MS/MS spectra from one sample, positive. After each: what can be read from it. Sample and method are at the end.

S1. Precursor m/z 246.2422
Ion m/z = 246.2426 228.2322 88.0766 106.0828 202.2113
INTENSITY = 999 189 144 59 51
ion = [C14H32NO2+ precursor] [C14H30NO+] - - -
Interpretation: The ion is C14H32NO2+. It comes off at 5.1 min.

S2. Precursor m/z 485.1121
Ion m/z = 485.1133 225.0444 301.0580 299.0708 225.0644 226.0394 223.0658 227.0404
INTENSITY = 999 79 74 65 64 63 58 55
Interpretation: The ion is C23H21F3N2NaO3S+. This ion alone may not settle the call. It comes off at 8.2 min.

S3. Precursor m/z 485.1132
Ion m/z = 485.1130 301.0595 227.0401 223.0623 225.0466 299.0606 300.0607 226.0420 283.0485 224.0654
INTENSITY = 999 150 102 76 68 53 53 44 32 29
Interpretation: The ion is C23H21F3N2NaO3S+. This ion alone may not settle the call. It comes off at 8.3 min.

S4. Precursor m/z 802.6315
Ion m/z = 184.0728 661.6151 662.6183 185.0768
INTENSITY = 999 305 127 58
ion = [C5H15NO4P+] [C43H81O4+] - -
Interpretation: The ion is C45H89NO8P+. Likely class: Glycerophospholipids. It comes off at 9.6 min.

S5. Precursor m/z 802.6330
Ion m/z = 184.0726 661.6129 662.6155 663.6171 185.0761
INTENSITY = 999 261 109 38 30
ion = [C5H15NO4P+] [C43H81O4+] - - -
Interpretation: The ion is C45H89NO8P+. Likely class: Glycerophospholipids. It comes off at 9.8 min.

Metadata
Mass spectrometer: maXis
Run type: blank
Method: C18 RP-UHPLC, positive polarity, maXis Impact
Data set: GFOP - Food - Plate18 fermentedLQ
